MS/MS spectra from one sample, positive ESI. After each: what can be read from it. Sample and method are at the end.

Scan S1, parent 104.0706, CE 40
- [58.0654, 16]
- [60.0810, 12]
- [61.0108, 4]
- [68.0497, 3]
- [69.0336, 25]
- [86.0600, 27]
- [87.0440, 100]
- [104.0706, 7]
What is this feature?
Ion C4H10NO2+, likely [M+H]+ of C4H9NO2; structure open. It comes off at 225 s.
Peaks:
  m/z 104.0706 C4H10NO2+ (precursor)
  m/z 87.0440 C4H7O2+ loss of NH3
  m/z 86.0600 C4H8NO+ loss of H2O
  m/z 69.0336 C4H5O+ loss of H2O + NH3
  m/z 60.0810 C3H10N+ loss of CO2
  m/z 58.0654 C3H8N+ loss of CH2O2
Ranked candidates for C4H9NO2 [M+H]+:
  gamma-Aminobutyric acid, NCCCC(=O)O, p=0.37
  not listed, p=0.63

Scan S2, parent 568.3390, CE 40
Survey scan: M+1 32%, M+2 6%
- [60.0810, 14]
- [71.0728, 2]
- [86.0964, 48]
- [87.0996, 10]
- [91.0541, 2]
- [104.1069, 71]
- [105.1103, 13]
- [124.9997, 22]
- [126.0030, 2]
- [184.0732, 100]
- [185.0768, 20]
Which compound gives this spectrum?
Lipid: LPC 22:6 (C30H50NO7P, [M+H]+). It comes off at 227 s.
Peaks:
  m/z 184.0732 C5H15NO4P+
  m/z 124.9997 C2H6O4P+
  m/z 104.1069 C5H14NO+
  m/z 86.0964 C5H12N+
  m/z 60.0810 C3H10N+

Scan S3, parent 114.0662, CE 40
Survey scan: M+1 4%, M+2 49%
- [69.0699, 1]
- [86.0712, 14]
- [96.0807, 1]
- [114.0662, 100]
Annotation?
Ion C4H8N3O+, likely [M+H]+ of C4H7N3O; structure open. It comes off at 228 s.
Peaks:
  m/z 114.0662 C4H8N3O+ (precursor)
  m/z 86.0712 C3H8N3+ loss of CO
Ranked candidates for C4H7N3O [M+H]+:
  Creatinine, CN1CC(=O)NC1=N, p=0.20
  not listed, p=0.80

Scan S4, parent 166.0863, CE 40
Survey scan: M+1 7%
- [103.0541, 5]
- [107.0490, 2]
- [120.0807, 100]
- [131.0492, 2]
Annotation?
Putatively Phenylalanine (C9H11NO2, [M+H]+): NC(Cc1ccccc1)C(=O)O. Compound class: Organic acids and derivatives > Carboxylic acids and derivatives. It comes off at 232 s.
Peaks:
  m/z 131.0492 C9H7O+ loss of H2O + NH3
  m/z 120.0807 C8H10N+ loss of CH2O2
  m/z 107.0490 C7H7O+ loss of C2H5NO
  m/z 103.0541 C8H7+ loss of CH5NO2

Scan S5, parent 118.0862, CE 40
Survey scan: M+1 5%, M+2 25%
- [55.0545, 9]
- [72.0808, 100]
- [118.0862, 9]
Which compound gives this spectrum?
Ion formula C5H12NO2+; adduct and structure open. Class: Carboxylic acids and derivatives. It comes off at 234 s.
Peaks:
  m/z 118.0862 C5H12NO2+ (precursor)
  m/z 72.0808 C4H10N+ loss of CH2O2
  m/z 55.0545 C4H7+ loss of CH5NO2

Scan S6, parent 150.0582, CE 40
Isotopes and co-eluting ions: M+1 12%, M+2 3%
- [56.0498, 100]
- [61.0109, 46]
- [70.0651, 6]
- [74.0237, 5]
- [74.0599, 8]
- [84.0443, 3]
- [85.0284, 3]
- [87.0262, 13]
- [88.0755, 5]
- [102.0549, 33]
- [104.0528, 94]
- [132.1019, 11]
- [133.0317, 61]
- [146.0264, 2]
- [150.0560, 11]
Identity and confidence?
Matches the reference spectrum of Methionine. Formula C5H11NO2S, ion [M+H]+, structure CSCCC(N)C(=O)O. Belongs to Organic acids and derivatives / Carboxylic acids and derivatives. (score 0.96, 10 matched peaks). It comes off at 236 s.
Peaks:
  m/z 133.0317 C5H9O2S+ loss of NH3
  m/z 104.0528 C4H10NS+ loss of CH2O2
  m/z 102.0549 C4H8NO2+ loss of CH4S
  m/z 87.0262 C4H7S+ loss of CH5NO2
  m/z 85.0284 C4H5O2+ loss of CH7NS
  m/z 84.0443 C4H6NO+ loss of CH6OS
  m/z 74.0599 C3H8NO+ loss of C2H4OS
  m/z 74.0237 C2H4NO2+ loss of C3H8S
  m/z 61.0109 C2H5S+ loss of C3H7NO2
  m/z 56.0498 C3H6N+ loss of C2H6O2S

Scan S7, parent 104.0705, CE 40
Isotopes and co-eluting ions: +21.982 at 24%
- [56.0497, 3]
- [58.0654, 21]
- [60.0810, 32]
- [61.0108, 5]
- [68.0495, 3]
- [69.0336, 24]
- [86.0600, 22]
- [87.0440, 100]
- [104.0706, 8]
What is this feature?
Ion C4H10NO2+, likely [M+H]+ of C4H9NO2; structure open. It comes off at 236 s.
Peaks:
  m/z 104.0706 C4H10NO2+ (precursor)
  m/z 87.0440 C4H7O2+ loss of NH3
  m/z 86.0600 C4H8NO+ loss of H2O
  m/z 69.0336 C4H5O+ loss of H2O + NH3
  m/z 60.0810 C3H10N+ loss of CO2
  m/z 58.0654 C3H8N+ loss of CH2O2
Ranked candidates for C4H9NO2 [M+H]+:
  gamma-Aminobutyric acid, NCCCC(=O)O, p=0.36
  not listed, p=0.64

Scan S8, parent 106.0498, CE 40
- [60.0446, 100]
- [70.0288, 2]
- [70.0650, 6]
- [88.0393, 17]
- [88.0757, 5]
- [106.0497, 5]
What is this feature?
Ion formula C3H8NO3+; adduct and structure open. Class: Carboxylic acids and derivatives. It comes off at 236 s.
Peaks:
  m/z 106.0497 C3H8NO3+ (precursor)
  m/z 88.0393 C3H6NO2+ loss of H2O
  m/z 60.0446 C2H6NO+ loss of CH2O2

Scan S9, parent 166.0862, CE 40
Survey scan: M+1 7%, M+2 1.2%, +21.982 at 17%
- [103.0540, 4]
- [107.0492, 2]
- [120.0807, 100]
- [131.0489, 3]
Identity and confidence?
[M+H]+ of Phenylalanine (C9H11NO2); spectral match. NC(Cc1ccccc1)C(=O)O. (Organic acids and derivatives / Carboxylic acids and derivatives). It comes off at 244 s.
Peaks:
  m/z 131.0489 C9H7O+ loss of H2O + NH3
  m/z 120.0807 C8H10N+ loss of CH2O2
  m/z 107.0492 C7H7O+ loss of C2H5NO
  m/z 103.0540 C8H7+ loss of CH5NO2

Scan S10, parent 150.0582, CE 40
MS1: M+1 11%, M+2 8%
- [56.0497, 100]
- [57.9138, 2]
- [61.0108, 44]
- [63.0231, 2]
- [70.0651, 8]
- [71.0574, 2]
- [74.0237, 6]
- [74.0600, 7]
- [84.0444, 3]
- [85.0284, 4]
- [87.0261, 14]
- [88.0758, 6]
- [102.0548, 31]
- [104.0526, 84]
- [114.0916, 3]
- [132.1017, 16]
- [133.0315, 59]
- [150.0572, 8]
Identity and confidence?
Neutral formula C5H11NO2S ([M+H]+); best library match Methionine, SMILES CSCCC(N)C(=O)O. Compound class: Carboxylic acids and derivatives. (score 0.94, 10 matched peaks). It comes off at 248 s.
Peaks:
  m/z 150.0572 C5H12NO2S+ (precursor)
  m/z 133.0315 C5H9O2S+ loss of NH3
  m/z 104.0526 C4H10NS+ loss of CH2O2
  m/z 102.0548 C4H8NO2+ loss of CH4S
  m/z 87.0261 C4H7S+ loss of CH5NO2
  m/z 85.0284 C4H5O2+ loss of CH7NS
  m/z 84.0444 C4H6NO+ loss of CH6OS
  m/z 74.0600 C3H8NO+ loss of C2H4OS
  m/z 74.0237 C2H4NO2+ loss of C3H8S
  m/z 61.0108 C2H5S+ loss of C3H7NO2
  m/z 56.0497 C3H6N+ loss of C2H6O2S

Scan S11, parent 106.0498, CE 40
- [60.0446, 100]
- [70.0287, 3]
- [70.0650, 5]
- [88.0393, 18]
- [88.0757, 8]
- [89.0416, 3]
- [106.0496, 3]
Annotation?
Ion formula C3H8NO3+; adduct and structure open. Class: Carboxylic acids and derivatives. It comes off at 250 s.
Peaks:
  m/z 106.0496 C3H8NO3+ (precursor)
  m/z 88.0393 C3H6NO2+ loss of H2O
  m/z 60.0446 C2H6NO+ loss of CH2O2

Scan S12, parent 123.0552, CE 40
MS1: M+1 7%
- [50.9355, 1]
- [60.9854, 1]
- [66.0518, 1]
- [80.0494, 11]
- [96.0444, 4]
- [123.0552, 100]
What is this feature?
Ion C6H7N2O+, likely [M+H]+ of C6H6N2O; structure open. It comes off at 254 s.
Peaks:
  m/z 123.0552 C6H7N2O+ (precursor)
  m/z 96.0444 C5H6NO+ loss of HCN
  m/z 80.0494 C5H6N+ loss of HNCO
Ranked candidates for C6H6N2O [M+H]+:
  Nicotinamide, NC(=O)c1cccnc1, p=0.48
  Isonicotinamide, NC(=O)c1ccncc1, p=0.37
  not listed, p=0.15

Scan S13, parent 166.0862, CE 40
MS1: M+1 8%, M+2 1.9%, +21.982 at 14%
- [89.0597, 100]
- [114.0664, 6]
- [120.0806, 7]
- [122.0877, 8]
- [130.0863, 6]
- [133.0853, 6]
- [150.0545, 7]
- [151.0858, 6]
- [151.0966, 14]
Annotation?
Ion formula C9H12NO2+; adduct and structure open. It comes off at 254 s.
Peaks:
  m/z 150.0545 C8H8NO2+ loss of CH4
  m/z 120.0806 C8H10N+ loss of CH2O2

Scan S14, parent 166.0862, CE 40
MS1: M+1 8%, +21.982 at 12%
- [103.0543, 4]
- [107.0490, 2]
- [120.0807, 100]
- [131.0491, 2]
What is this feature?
Phenylalanine, NC(Cc1ccccc1)C(=O)O; C9H11NO2, [M+H]+. No standard was run. Class: Carboxylic acids and derivatives. It comes off at 256 s.
Peaks:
  m/z 120.0807 C8H10N+ phenylalanine immonium
  m/z 103.0543 C8H7+ loss of CH5NO2
Ranked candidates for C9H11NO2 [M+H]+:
  Phenylalanine, NC(Cc1ccccc1)C(=O)O, p=0.94
  not listed, p=0.06

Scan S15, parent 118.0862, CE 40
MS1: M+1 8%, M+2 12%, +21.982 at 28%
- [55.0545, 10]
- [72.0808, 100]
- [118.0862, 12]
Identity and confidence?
Ion formula C5H12NO2+; adduct and structure open. Class: Carboxylic acids and derivatives. It comes off at 258 s.
Peaks:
  m/z 118.0862 C5H12NO2+ (precursor)
  m/z 72.0808 C4H10N+ loss of CH2O2
  m/z 55.0545 C4H7+ loss of CH5NO2

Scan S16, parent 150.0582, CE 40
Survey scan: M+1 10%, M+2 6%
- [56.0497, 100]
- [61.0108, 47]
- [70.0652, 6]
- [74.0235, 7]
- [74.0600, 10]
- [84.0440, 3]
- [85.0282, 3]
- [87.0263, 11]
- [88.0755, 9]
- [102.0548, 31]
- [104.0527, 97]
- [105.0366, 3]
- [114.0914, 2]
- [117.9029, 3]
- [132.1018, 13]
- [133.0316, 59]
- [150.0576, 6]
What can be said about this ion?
[M+H]+ of Methionine (C5H11NO2S); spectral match. CSCCC(N)C(=O)O. Belongs to Organic acids and derivatives / Carboxylic acids and derivatives. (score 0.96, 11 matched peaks). It comes off at 260 s.
Peaks:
  m/z 150.0576 C5H12NO2S+ (precursor)
  m/z 133.0316 C5H9O2S+ loss of NH3
  m/z 105.0366 C4H9OS+ loss of CH3NO
  m/z 104.0527 C4H10NS+ loss of CH2O2
  m/z 102.0548 C4H8NO2+ loss of CH4S
  m/z 87.0263 C4H7S+ loss of CH5NO2
  m/z 85.0282 C4H5O2+ loss of CH7NS
  m/z 84.0440 C4H6NO+ loss of CH6OS
  m/z 74.0600 C3H8NO+ loss of C2H4OS
  m/z 74.0235 C2H4NO2+ loss of C3H8S
  m/z 61.0108 C2H5S+ loss of C3H7NO2
  m/z 56.0497 C3H6N+ loss of C2H6O2S

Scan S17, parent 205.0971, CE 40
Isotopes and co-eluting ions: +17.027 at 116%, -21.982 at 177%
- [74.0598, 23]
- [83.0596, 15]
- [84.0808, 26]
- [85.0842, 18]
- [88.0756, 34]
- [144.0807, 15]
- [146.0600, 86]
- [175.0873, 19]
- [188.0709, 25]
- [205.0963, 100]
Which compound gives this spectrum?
Ion formula C11H13N2O2+; adduct and structure open. It comes off at 262 s.
Peaks:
  m/z 205.0963 C11H13N2O2+ (precursor)
  m/z 188.0709 C11H10NO2+ loss of NH3
  m/z 175.0873 C10H11N2O+ loss of CH2O
  m/z 146.0600 C9H8NO+ loss of C2H5NO
  m/z 144.0807 C10H10N+ loss of CH3NO2
  m/z 84.0808 C5H10N+
  m/z 83.0596 C4H7N2+
  m/z 74.0598 C3H8NO+
Ranked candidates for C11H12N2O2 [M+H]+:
  Tryptophan, NC(Cc1c[nH]c2ccccc12)C(=O)O, p=0.16
  not listed, p=0.84

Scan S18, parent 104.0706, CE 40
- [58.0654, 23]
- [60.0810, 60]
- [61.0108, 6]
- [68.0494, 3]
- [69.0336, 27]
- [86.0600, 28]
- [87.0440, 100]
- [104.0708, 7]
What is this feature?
Ion C4H10NO2+, likely [M+H]+ of C4H9NO2; structure open. It comes off at 264 s.
Peaks:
  m/z 104.0708 C4H10NO2+ (precursor)
  m/z 87.0440 C4H7O2+ loss of NH3
  m/z 86.0600 C4H8NO+ loss of H2O
  m/z 69.0336 C4H5O+ loss of H2O + NH3
  m/z 60.0810 C3H10N+ loss of CO2
  m/z 58.0654 C3H8N+ loss of CH2O2
Ranked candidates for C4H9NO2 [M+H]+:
  gamma-Aminobutyric acid, NCCCC(=O)O, p=0.29
  3-Aminobutanoic acid, CC(N)CC(=O)O, p=0.04
  not listed, p=0.67

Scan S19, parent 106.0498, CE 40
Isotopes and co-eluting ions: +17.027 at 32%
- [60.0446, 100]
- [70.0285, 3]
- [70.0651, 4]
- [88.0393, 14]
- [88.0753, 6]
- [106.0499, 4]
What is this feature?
Ion C3H8NO3+, likely [M+H]+ of C3H7NO3; structure open. Class: Carboxylic acids and derivatives. It comes off at 264 s.
Peaks:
  m/z 106.0499 C3H8NO3+ (precursor)
  m/z 88.0393 C3H6NO2+ loss of H2O
  m/z 60.0446 C2H6NO+ loss of CH2O2
Ranked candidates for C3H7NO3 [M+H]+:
  SERINE, NC(CO)C(=O)O, p=0.46
  not listed, p=0.54

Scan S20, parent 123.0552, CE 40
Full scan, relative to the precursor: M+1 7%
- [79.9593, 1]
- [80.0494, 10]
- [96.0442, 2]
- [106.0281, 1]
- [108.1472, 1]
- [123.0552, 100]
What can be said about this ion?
Nicotinamide, NC(=O)c1cccnc1; C6H6N2O, [M+H]+. No standard was run. Class: Pyridines and derivatives. It comes off at 266 s.
Peaks:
  m/z 123.0552 C6H7N2O+ (precursor)
  m/z 106.0281 C6H4NO+ loss of NH3
  m/z 96.0442 C5H6NO+ loss of HCN
  m/z 80.0494 C5H6N+ loss of HNCO
Ranked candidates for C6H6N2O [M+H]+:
  Nicotinamide, NC(=O)c1cccnc1, p=0.90
  not listed, p=0.10

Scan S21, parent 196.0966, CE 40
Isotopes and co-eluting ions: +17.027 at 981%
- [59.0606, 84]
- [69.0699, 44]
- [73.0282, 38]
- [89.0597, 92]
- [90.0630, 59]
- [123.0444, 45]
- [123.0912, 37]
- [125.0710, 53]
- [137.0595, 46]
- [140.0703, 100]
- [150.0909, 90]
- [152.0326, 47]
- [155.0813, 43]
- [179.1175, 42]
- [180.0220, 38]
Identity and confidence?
Ion formula C10H14NO3+; adduct and structure open. It comes off at 266 s.
Peaks:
  m/z 150.0909 C9H12NO+ loss of CH2O2
  m/z 140.0703 C7H10NO2+ loss of C3H4O
  m/z 137.0595 C8H9O2+ loss of C2H5NO
  m/z 123.0444 C7H7O2+ loss of C3H7NO
  m/z 89.0597 C4H9O2+
  m/z 73.0282 C3H5O2+
  m/z 69.0699 C5H9+

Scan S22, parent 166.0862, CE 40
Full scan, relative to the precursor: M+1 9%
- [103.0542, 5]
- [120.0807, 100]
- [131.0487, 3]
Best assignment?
Neutral formula C9H11NO2 ([M+H]+); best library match Phenylalanine, SMILES NC(Cc1ccccc1)C(=O)O. (Carboxylic acids and derivatives). It comes off at 268 s.
Peaks:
  m/z 131.0487 C9H7O+ loss of H2O + NH3
  m/z 120.0807 C8H10N+ loss of CH2O2
  m/z 103.0542 C8H7+ loss of CH5NO2

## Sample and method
Organism listed for the study: Homo sapiens
MS platform: Thermo Q Exactive Plus Orbitrap
Preparation in this study: CD163 magnetic bead isolation of myeloid cells, dried, reconstituted in 50% acetonitrile; HILIC XBridge Amide column, Q Exactive Plus, positive/negative polarity switching, m/z 70-850.
This injection: chromatography: HILIC; Water''s Xbridge amide (100 x 3mm, 3.5 um); material: Brain
Study: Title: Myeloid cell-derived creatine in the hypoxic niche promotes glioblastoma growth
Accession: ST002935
